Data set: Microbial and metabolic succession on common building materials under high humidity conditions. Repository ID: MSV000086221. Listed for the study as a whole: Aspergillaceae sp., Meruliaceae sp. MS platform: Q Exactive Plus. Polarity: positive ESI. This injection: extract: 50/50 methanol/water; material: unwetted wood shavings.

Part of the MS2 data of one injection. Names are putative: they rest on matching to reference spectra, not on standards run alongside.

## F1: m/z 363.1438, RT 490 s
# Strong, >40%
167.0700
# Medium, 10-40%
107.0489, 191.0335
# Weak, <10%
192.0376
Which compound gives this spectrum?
Ion C19H23O7+, likely [M+H]+ of C19H22O7; structure open.
Peak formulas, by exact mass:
  107.0489 C7H7O+
  167.0700 C9H11O3+
  191.0335 C10H7O4+

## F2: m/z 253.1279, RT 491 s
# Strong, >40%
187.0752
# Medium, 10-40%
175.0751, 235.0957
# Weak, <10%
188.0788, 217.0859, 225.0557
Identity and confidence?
Unknown.

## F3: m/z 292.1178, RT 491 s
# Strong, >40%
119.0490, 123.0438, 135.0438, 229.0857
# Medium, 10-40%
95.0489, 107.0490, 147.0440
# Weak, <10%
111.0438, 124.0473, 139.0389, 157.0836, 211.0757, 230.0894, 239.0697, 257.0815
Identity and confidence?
Ion C15H18NO5+, likely [M+NH4]+ of C15H14O5; structure open.
Peak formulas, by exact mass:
  95.0489 C6H7O+
  107.0490 C7H7O+
  111.0438 C6H7O2+
  119.0490 C8H7O+
  123.0438 C7H7O2+
  135.0438 C8H7O2+
  139.0389 C7H7O3+
  147.0440 C9H7O2+
  211.0757 C14H11O2+
  229.0857 C14H13O3+
  239.0697 C15H11O3+
  257.0815 C15H13O4+

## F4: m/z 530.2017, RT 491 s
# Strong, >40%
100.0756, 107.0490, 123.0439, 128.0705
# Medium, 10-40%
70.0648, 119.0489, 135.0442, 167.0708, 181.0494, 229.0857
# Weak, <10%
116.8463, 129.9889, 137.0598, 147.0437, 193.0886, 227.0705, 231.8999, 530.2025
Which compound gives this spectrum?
Level 4: C27H32NO10+.
Peak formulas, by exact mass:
  107.0490 C7H7O+
  119.0489 C8H7O+
  123.0439 C7H7O2+
  135.0442 C8H7O2+
  137.0598 C8H9O2+
  147.0437 C9H7O2+
  167.0708 C9H11O3+
  181.0494 C9H9O4+
  227.0705 C14H11O3+
  229.0857 C14H13O3+
  530.2025 C27H32NO10+ precursor

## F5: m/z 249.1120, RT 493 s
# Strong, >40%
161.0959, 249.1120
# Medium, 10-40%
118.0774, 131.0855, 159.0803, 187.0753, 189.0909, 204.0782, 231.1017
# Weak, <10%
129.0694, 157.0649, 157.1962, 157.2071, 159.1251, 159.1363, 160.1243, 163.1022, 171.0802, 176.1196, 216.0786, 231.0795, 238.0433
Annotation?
Ion formula C14H17O4+; adduct and structure open.
Peak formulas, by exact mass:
  118.0774 C9H10+•
  129.0694 C10H9+
  131.0855 C10H11+
  157.0649 C11H9O+
  159.0803 C11H11O+
  161.0959 C11H13O+
  171.0802 C12H11O+
  187.0753 C12H11O2+
  189.0909 C12H13O2+
  204.0782 C12H12O3+•
  231.1017 C14H15O3+
  249.1120 C14H17O4+ precursor

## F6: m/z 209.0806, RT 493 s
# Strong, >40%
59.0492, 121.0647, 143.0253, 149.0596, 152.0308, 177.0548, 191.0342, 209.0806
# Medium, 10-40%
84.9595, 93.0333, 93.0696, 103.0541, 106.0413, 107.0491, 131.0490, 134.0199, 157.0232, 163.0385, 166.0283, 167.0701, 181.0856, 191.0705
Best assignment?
Ion formula C11H13O4+; adduct and structure open.
Peak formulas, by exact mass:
  59.0492 C3H7O+
  93.0333 C6H5O+
  93.0696 C7H9+
  103.0541 C8H7+
  106.0413 C7H6O+•
  107.0491 C7H7O+
  121.0647 C8H9O+
  131.0490 C9H7O+
  149.0596 C9H9O2+
  163.0385 C9H7O3+
  167.0701 C9H11O3+
  177.0548 C10H9O3+
  181.0856 C10H13O3+
  191.0705 C11H11O3+
  209.0806 C11H13O4+ precursor

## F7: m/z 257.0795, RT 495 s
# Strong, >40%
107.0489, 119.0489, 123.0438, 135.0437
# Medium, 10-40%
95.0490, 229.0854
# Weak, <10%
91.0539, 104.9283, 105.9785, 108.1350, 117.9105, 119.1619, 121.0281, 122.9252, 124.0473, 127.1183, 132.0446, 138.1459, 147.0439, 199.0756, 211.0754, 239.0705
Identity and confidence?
Ion C15H13O4+, likely [M+H]+ of C15H12O4; structure open.
Peak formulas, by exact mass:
  91.0539 C7H7+
  95.0490 C6H7O+
  107.0489 C7H7O+
  119.0489 C8H7O+
  121.0281 C7H5O2+
  123.0438 C7H7O2+
  135.0437 C8H7O2+
  147.0439 C9H7O2+
  199.0756 C13H11O2+
  211.0754 C14H11O2+
  229.0854 C14H13O3+
  239.0705 C15H11O3+

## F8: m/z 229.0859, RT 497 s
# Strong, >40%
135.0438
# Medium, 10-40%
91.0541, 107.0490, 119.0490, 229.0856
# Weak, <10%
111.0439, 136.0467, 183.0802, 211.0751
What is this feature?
Ion formula C14H13O3+; adduct and structure open. Likely class: Stilbenes.
Peak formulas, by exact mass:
  91.0541 C7H7+
  107.0490 C7H7O+
  111.0439 C6H7O2+
  119.0490 C8H7O+
  135.0438 C8H7O2+
  183.0802 C13H11O+
  211.0751 C14H11O2+
  229.0856 C14H13O3+ precursor

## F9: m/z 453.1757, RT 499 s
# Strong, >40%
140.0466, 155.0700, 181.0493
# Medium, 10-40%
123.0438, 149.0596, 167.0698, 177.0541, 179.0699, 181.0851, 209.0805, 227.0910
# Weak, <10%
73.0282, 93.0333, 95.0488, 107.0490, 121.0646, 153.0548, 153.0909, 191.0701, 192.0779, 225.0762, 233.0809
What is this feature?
Ion formula C22H29O10+; adduct and structure open. Likely class: Organooxygen compounds.
Peak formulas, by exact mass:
  73.0282 C3H5O2+
  93.0333 C6H5O+
  95.0488 C6H7O+
  107.0490 C7H7O+
  121.0646 C8H9O+
  123.0438 C7H7O2+
  140.0466 C7H8O3+•
  149.0596 C9H9O2+
  153.0548 C8H9O3+
  153.0909 C9H13O2+
  155.0700 C8H11O3+
  167.0698 C9H11O3+
  177.0541 C10H9O3+
  179.0699 C10H11O3+
  181.0493 C9H9O4+
  181.0851 C10H13O3+
  191.0701 C11H11O3+
  209.0805 C11H13O4+
  225.0762 C11H13O5+
  227.0910 C11H15O5+
  233.0809 C13H13O4+

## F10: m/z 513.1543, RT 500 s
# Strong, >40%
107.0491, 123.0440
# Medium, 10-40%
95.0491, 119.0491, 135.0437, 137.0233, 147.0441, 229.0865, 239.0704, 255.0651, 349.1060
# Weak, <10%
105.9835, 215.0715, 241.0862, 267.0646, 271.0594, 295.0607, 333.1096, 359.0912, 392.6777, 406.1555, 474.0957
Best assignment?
Ion C30H25O8+, likely [M+H]+ of C30H24O8; structure open.
Peak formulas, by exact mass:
  95.0491 C6H7O+
  107.0491 C7H7O+
  119.0491 C8H7O+
  123.0440 C7H7O2+
  135.0437 C8H7O2+
  137.0233 C7H5O3+
  147.0441 C9H7O2+
  229.0865 C14H13O3+
  239.0704 C15H11O3+
  241.0862 C15H13O3+
  255.0651 C15H11O4+
  267.0646 C16H11O4+
  271.0594 C15H11O5+
  295.0607 C17H11O5+
  349.1060 C21H17O5+
  359.0912 C22H15O5+

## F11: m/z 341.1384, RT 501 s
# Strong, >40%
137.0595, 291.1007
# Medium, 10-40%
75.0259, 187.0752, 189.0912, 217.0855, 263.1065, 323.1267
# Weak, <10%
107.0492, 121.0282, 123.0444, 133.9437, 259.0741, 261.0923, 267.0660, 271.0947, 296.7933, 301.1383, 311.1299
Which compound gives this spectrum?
Ion formula C20H21O5+; adduct and structure open.
Peak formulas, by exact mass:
  107.0492 C7H7O+
  121.0282 C7H5O2+
  123.0444 C7H7O2+
  137.0595 C8H9O2+
  187.0752 C12H11O2+
  189.0912 C12H13O2+
  217.0855 C13H13O3+
  259.0741 C18H11O2+
  263.1065 C18H15O2+
  291.1007 C19H15O3+
  323.1267 C20H19O4+

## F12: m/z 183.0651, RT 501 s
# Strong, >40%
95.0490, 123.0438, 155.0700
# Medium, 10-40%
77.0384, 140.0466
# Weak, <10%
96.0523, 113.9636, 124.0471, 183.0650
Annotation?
[M+H]+ of Syringaldehyde (C9H10O4); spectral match. c1(C=O)cc(OC)c(O)c(OC)c1. Belongs to Benzenoids / Phenols.
Peak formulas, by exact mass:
  77.0384 C6H5+ phenyl
  95.0490 C6H7O+
  123.0438 C7H7O2+
  140.0466 C7H8O3+•
  155.0700 C8H11O3+
  183.0650 C9H11O4+ precursor

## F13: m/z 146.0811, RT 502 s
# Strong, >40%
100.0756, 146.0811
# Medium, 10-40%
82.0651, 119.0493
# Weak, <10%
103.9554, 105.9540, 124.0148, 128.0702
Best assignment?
Ion C6H12NO3+, likely [M+H]+ of C6H11NO3; structure open. Likely class: Carboxylic acids and derivatives.
Candidates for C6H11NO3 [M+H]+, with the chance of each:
  CN1CC(O)CC1C(=O)O, p=0.06
  O=C(O)C1CCC(O)CN1, p=0.06
  O=C(O)C1CC(O)CCN1, p=0.03
  not listed, p=0.85
Peak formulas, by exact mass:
  82.0651 C5H8N+
  100.0756 C5H10NO+
  128.0702 C6H10NO2+
  146.0811 C6H12NO3+ precursor

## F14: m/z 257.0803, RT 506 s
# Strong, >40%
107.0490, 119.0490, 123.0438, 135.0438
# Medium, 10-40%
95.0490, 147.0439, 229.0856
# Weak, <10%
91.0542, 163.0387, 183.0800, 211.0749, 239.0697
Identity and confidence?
Ion formula C15H13O4+; adduct and structure open.
Peak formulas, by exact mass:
  91.0542 C7H7+
  95.0490 C6H7O+
  107.0490 C7H7O+
  119.0490 C8H7O+
  123.0438 C7H7O2+
  135.0438 C8H7O2+
  147.0439 C9H7O2+
  163.0387 C9H7O3+
  183.0800 C13H11O+
  211.0749 C14H11O2+
  229.0856 C14H13O3+
  239.0697 C15H11O3+

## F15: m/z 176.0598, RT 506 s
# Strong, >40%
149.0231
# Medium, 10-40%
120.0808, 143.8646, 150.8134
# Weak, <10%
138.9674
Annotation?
No confident match or formula.

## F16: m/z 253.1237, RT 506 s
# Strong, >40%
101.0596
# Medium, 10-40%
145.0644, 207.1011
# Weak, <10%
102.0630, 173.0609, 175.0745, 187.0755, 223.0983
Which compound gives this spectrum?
Unassigned.

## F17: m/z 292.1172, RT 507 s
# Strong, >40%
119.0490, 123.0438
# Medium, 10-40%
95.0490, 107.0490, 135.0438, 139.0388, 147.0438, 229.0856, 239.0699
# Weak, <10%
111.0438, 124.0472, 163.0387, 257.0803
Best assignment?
Ion C15H18NO5+, likely [M+NH4]+ of C15H14O5; structure open.
Peak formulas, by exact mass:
  95.0490 C6H7O+
  107.0490 C7H7O+
  111.0438 C6H7O2+
  119.0490 C8H7O+
  123.0438 C7H7O2+
  135.0438 C8H7O2+
  139.0388 C7H7O3+
  147.0438 C9H7O2+
  163.0387 C9H7O3+
  229.0856 C14H13O3+
  239.0699 C15H11O3+
  257.0803 C15H13O4+

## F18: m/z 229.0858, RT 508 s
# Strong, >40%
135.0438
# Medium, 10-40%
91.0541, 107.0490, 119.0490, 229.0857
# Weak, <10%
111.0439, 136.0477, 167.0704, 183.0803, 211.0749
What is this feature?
Ion formula C14H13O3+; adduct and structure open. Likely class: Stilbenes. Possibly an in-source product of F14.
Peak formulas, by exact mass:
  91.0541 C7H7+
  107.0490 C7H7O+
  111.0439 C6H7O2+
  119.0490 C8H7O+
  135.0438 C8H7O2+
  183.0803 C13H11O+
  211.0749 C14H11O2+
  229.0857 C14H13O3+ precursor

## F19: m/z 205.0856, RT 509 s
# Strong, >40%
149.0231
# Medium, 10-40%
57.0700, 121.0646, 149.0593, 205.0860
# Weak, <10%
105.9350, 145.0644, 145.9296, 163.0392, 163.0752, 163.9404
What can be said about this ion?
Ion formula C12H13O3+; adduct and structure open. Likely class: Benzene and substituted derivatives.
Peak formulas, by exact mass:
  57.0700 C4H9+
  121.0646 C8H9O+
  145.0644 C10H9O+
  149.0231 C8H5O3+
  149.0593 C9H9O2+
  163.0392 C9H7O3+
  163.0752 C10H11O2+
  205.0860 C12H13O3+ precursor

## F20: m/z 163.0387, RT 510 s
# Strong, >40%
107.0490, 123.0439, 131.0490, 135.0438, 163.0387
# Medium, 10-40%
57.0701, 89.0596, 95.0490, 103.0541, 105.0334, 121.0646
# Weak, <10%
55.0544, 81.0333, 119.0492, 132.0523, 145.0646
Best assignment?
Ion formula C9H7O3+; adduct and structure open.
Peak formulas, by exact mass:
  81.0333 C5H5O+
  105.0334 C7H5O+
  107.0490 C7H7O+
  119.0492 C8H7O+
  135.0438 C8H7O2+
  163.0387 C9H7O3+ precursor

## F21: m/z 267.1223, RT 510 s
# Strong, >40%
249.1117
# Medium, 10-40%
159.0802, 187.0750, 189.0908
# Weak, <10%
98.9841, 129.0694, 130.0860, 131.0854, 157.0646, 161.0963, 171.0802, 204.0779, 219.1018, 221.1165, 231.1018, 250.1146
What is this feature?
Ion C14H19O5+, likely [M+H]+ of C14H18O5; structure open.
Peak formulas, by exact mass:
  129.0694 C10H9+
  131.0854 C10H11+
  157.0646 C11H9O+
  159.0802 C11H11O+
  161.0963 C11H13O+
  171.0802 C12H11O+
  187.0750 C12H11O2+
  189.0908 C12H13O2+
  219.1018 C13H15O3+
  221.1165 C13H17O3+
  231.1018 C14H15O3+
  249.1117 C14H17O4+

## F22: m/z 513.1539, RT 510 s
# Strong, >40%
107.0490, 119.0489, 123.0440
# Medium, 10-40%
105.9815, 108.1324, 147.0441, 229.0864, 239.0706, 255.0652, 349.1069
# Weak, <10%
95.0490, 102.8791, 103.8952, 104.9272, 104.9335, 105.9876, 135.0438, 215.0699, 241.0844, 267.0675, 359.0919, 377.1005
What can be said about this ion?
Ion C30H25O8+, likely [M+H]+ of C30H24O8; structure open.
Peak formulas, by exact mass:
  95.0490 C6H7O+
  107.0490 C7H7O+
  119.0489 C8H7O+
  123.0440 C7H7O2+
  135.0438 C8H7O2+
  147.0441 C9H7O2+
  215.0699 C13H11O3+
  229.0864 C14H13O3+
  239.0706 C15H11O3+
  255.0652 C15H11O4+
  349.1069 C21H17O5+
  359.0919 C22H15O5+
  377.1005 C22H17O6+

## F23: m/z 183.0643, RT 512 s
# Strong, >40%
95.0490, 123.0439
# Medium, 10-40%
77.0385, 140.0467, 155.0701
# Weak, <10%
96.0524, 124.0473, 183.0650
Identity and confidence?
Ion C9H11O4+, likely [M+H]+ of C9H10O4; structure open.
Candidates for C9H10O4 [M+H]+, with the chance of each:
  Syringaldehyde, COc1cc(C=O)cc(OC)c1O, p=0.28
  5-hydroxy-2,4-dimethoxybenzaldehyde, COc1cc(OC)c(C=O)cc1O, p=0.03
  4-hydroxy-2,5-dimethoxybenzaldehyde, COc1cc(C=O)c(OC)cc1O, p=0.03
  not listed, p=0.66
Peak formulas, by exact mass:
  77.0385 C6H5+
  95.0490 C6H7O+
  123.0439 C7H7O2+
  140.0467 C7H8O3+•
  155.0701 C8H11O3+
  183.0650 C9H11O4+ precursor

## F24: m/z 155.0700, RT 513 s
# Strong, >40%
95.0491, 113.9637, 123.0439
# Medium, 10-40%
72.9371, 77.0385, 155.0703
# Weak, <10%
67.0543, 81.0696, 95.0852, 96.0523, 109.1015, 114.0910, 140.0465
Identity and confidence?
Ion formula C8H11O3+; adduct and structure open. Likely class: Phenols. Co-elutes with F23, which gives this ion as a fragment: possibly formed in the source.
Peak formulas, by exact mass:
  67.0543 C5H7+
  77.0385 C6H5+
  81.0696 C6H9+
  95.0491 C6H7O+
  123.0439 C7H7O2+
  155.0703 C8H11O3+ precursor

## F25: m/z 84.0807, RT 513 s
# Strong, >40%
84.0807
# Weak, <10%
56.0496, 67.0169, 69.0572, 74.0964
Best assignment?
Ion C5H10N+, likely [M+H]+ of C5H9N; structure open.
Candidates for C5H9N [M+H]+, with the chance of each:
  Pentanenitrile, CCCCC#N, p=0.30
  1-methyl-1-azaspiro[2.2]pentane, CN1CC12CC2, p=0.07
  2-ethylcyclopropan-1-imine, CCC1CC1=N, p=0.05
  not listed, p=0.58
Peak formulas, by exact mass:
  56.0496 C3H6N+
  84.0807 C5H10N+ precursor
